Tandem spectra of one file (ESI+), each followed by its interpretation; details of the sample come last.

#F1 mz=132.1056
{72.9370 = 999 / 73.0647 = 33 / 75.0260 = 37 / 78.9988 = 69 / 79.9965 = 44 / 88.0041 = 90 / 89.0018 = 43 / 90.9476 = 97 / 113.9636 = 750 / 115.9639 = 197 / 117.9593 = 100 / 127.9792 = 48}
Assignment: Not annotated. Retention time: 0.6 min.

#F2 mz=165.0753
{59.0494 = 400 [C3H7O+] / 67.9343 = 105 / 69.0335 = 999 [C4H5O+ (loss of C2H8O4)] / 71.0490 = 135 [C4H7O+ (loss of C2H6O4)] / 73.0284 = 115 [C3H5O2+ (loss of C3H8O3)] / 73.0647 = 729 [C4H9O+ (loss of C2H4O4)] / 83.0491 = 133 [C5H7O+ (loss of CH6O4)] / 85.0283 = 105 [C4H5O2+ (loss of C2H8O3)] / 87.0441 = 315 [C4H7O2+ (loss of C2H6O3)] / 89.0231 = 88 [C3H5O3+ (loss of C3H8O2)] / 97.0282 = 130 [C5H5O2+ (loss of CH8O3)] / 101.0597 = 246 [C5H9O2+ (loss of CH2O2 + H2O)] / 106.0650 = 98 / 118.9428 = 100 / 142.9666 = 94 / 160.0212 = 188 / 161.9983 = 195 / 162.0115 = 207}
Assignment: Ion C6H13O5+, likely [M+H]+ of C6H12O5; structure open. (p = 0.94). Retention time: 1.5 min.
Chance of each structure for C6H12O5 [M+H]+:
0.04 2-o-methylxylose, COC(C=O)C(O)C(O)CO
0.03 3,3,4-trihydroxy-2-methoxypentanal, COC(C=O)C(O)(O)C(C)O
0.03 3-O-Methyl-xylose, COC(C(O)C=O)C(O)CO
0.03 COC(C(=O)O)C(O)C(C)O (in silico)
0.87 none of these

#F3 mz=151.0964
{59.0493 = 76 [C3H7O+ (loss of C3H8O3)] / 73.0647 = 999 [C4H9O+ (loss of C2H6O3)] / 81.0698 = 41 / 89.0596 = 860 [C4H9O2+ (loss of C2H6O2)] / 91.0542 = 43 / 93.0698 = 100 / 96.0441 = 35 / 105.0698 = 36 / 107.0854 = 103 / 109.0648 = 67 / 109.1014 = 37 / 117.0908 = 230 / 123.0804 = 31 / 124.0756 = 45 / 133.1011 = 45 / 135.1013 = 445}
Assignment: Ion C6H15O4+, likely [M+H]+ of C6H14O4; structure open. Likely class: Organooxygen compounds. (p = 0.97). Retention time: 1.7 min.
Chance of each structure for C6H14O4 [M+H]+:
0.37 Triethylene glycol, OCCOCCOCCO
0.13 1-ethoxy-2-(2-hydroperoxyethoxy)ethane, CCOCCOCCOO
0.50 none of these

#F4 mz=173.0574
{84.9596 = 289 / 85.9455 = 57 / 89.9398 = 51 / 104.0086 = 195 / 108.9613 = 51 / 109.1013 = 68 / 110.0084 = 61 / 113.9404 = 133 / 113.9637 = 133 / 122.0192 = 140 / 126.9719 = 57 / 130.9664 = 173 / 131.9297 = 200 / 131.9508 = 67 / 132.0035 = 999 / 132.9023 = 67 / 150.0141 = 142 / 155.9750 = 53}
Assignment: Not annotated. Retention time: 1.0 min.

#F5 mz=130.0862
{70.0651 = 129 [C4H8N+ (loss of C2H4O2)] / 73.0646 = 51 [C4H9O+ (loss of C2H3NO)] / 75.0261 = 163 / 81.8772 = 54 / 84.0443 = 218 [C4H6NO+ (loss of C2H6O)] / 84.0807 = 999 [C5H10N+ (loss of CH2O2)] / 85.0840 = 51 / 88.0755 = 41 [C4H10NO+ (loss of C2H2O)] / 113.9634 = 88 / 130.0862 = 558 [C6H12NO2+ (precursor)]}
Assignment: Ion C6H12NO2+, likely [M+H]+ of C6H11NO2; structure open. (p = 0.96). Retention time: 1.4 min.

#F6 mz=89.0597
{56.9649 = 80 / 60.0445 = 57 / 61.0286 = 999 [C2H5O2+ (loss of C2H4)] / 61.9644 = 48 / 61.9671 = 45 / 70.0653 = 40 / 72.0443 = 240 / 72.0806 = 42 / 89.0595 = 54 [C4H9O2+ (precursor)]}
Assignment: Ion formula C4H9O2+; adduct and structure open. May be an in-source fragment. (p = 0.98). Retention time: 1.6 min.

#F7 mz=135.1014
{68.9991 = 45 / 73.0647 = 999 [C4H9O+ (loss of C2H6O2)] / 74.9171 = 41 / 74.9210 = 31 / 89.0595 = 219 [C4H9O2+ (loss of C2H6O)] / 89.8805 = 39}
Assignment: Ion formula C6H15O3+; adduct and structure open. Another ion of the same compound would help confirm this. (p = 0.98). Retention time: 0.5 min.

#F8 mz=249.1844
{116.8418 = 124 / 118.0774 = 244 [C9H10+•] / 142.9433 = 35 / 144.9940 = 63 / 148.0525 = 42 / 157.1927 = 95 / 157.2061 = 86 / 159.1294 = 399 / 160.1251 = 39 / 161.0957 = 999 [C11H13O+ (loss of C5H12O)] / 162.0974 = 44 / 163.0989 = 355 / 165.1324 = 97 / 165.1467 = 71 / 176.1197 = 59 / 203.0363 = 62 / 208.9130 = 36 / 221.0464 = 68}
Assignment: Ion formula C16H25O2+; adduct and structure open. May be an in-source fragment. (p = 0.95). Retention time: 0.6 min.

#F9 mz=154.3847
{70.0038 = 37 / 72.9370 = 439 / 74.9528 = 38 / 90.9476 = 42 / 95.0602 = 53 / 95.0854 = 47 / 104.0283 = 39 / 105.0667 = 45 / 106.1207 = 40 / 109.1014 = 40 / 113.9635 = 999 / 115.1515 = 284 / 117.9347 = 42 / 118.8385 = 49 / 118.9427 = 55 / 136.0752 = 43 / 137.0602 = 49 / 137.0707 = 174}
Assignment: No confident match or formula. Retention time: 1.2 min.

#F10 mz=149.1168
{59.0493 = 588 [C3H7O+ (loss of C4H10O2)] / 72.9370 = 36 / 73.0647 = 999 [C4H9O+ (loss of C3H8O2)] / 74.0680 = 43 / 80.9925 = 32 / 84.9596 = 34 / 87.0439 = 46 [C4H7O2+ (loss of C3H10O)] / 89.9397 = 70 / 96.0330 = 54 / 104.0085 = 83 / 105.0328 = 47 / 113.9635 = 65 / 121.0281 = 162 / 122.0188 = 74 / 130.9663 = 106 / 132.0033 = 268}
Assignment: Ion C7H17O3+, likely [M+H]+ of C7H16O3; structure open. (p = 0.98). Retention time: 0.1 min.

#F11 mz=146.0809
{64.9272 = 38 / 72.9370 = 36 / 82.0651 = 182 [C5H8N+ (loss of CH2O2 + H2O)] / 96.9610 = 194 / 100.0757 = 928 [C5H10NO+ (loss of CH2O2)] / 103.9556 = 146 / 104.0086 = 90 / 105.9538 = 267 / 113.9636 = 65 / 114.9716 = 55 / 121.9662 = 41 / 122.0192 = 88 / 123.9644 = 81 / 124.0150 = 97 / 128.0707 = 56 [C6H10NO2+ (loss of H2O)] / 128.9508 = 306 / 128.9713 = 39 / 146.0812 = 999 [C6H12NO3+ (precursor)]}
Assignment: Ion C6H12NO3+, likely [M+H]+ of C6H11NO3; structure open. (p = 0.94). Retention time: 0.6 min.

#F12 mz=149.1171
{59.0493 = 525 [C3H7O+ (loss of C4H10O2)] / 72.9370 = 85 / 73.0647 = 999 [C4H9O+ (loss of C3H8O2)] / 74.0679 = 35 / 84.9596 = 90 / 89.9399 = 162 / 90.9032 = 36 / 96.0329 = 76 / 104.0085 = 121 / 105.0326 = 47 / 112.9556 = 44 / 113.9401 = 51 / 113.9636 = 141 / 121.0283 = 181 / 122.0190 = 97 / 130.9663 = 265 / 131.9299 = 88 / 132.0034 = 355}
Assignment: Ion C7H17O3+, likely [M+H]+ of C7H16O3; structure open. Likely class: Organooxygen compounds. (p = 0.98). Retention time: 0.9 min.

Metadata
Listed for the study as a whole: Aspergillaceae sp., Meruliaceae sp.
Instrument: Q Exactive Plus
Run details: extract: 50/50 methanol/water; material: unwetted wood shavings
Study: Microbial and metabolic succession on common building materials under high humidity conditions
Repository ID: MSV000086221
